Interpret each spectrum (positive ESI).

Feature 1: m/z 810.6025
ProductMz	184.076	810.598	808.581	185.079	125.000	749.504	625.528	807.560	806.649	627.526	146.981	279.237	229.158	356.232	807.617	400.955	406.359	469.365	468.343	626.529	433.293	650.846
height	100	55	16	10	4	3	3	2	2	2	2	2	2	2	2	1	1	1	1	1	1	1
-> [M+H]+ of PC 38:4, C46H84NO8P (rule-based lipid annotation). tR 11.2 min.
Peak assignments: 810.598 C46H85NO8P+ precursor; 125.000 C2H6O4P+

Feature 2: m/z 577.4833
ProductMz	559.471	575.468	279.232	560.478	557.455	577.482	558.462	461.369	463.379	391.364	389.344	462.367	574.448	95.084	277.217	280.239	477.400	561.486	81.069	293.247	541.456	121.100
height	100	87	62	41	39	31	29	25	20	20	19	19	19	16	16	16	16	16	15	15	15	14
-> Ion formula probably C36H65O5+. tR 11.2 min.
Peak assignments: 577.482 C36H65O5+ precursor; 559.471 C36H63O4+; 477.400 C30H53O4+; 463.379 C29H51O4+; 461.369 C29H49O4+; 389.344 C26H45O2+; 293.247 C19H33O2+; 279.232 C18H31O2+; 277.217 C18H29O2+; 121.100 C9H13+; 95.084 C7H11+; 81.069 C6H9+

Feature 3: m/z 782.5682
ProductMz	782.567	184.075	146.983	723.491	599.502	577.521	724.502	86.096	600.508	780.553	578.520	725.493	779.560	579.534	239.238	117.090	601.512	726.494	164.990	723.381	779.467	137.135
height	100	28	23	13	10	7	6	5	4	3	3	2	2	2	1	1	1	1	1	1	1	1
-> The ion is C42H82NNaO8P+. Class: Glycerophospholipids. tR 11.2 min.
Peak assignments: 782.567 C42H82NNaO8P+ precursor; 723.491 C39H73NaO8P+; 239.238 C16H31O+; 117.090 C6H13O2+; 86.096 C5H12N+

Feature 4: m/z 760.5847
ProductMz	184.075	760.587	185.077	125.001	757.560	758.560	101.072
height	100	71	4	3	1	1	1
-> Level 3: PC 34:1 | C42H82NO8P | [M+H]+. Sum composition; the individual chains are not resolved. tR 11.1 min.

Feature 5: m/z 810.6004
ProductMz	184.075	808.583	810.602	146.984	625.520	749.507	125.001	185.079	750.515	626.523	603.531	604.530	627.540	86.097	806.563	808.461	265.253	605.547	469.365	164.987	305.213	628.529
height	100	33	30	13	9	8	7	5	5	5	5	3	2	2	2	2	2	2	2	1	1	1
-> Ion C46H85NO8P+, likely [M+H]+ of C46H84NO8P; structure open. Class: Glycerophospholipids. tR 11.2 min.
Peak assignments: 810.602 C46H85NO8P+ precursor; 146.984 C4H4O4P+; 125.001 C2H6O4P+

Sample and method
Source: Mus musculus
MS platform: maXis
Preparation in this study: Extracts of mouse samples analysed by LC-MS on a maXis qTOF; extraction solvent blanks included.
Model: MUP-uPA
Genotype: Cd8a knockout
Dataset: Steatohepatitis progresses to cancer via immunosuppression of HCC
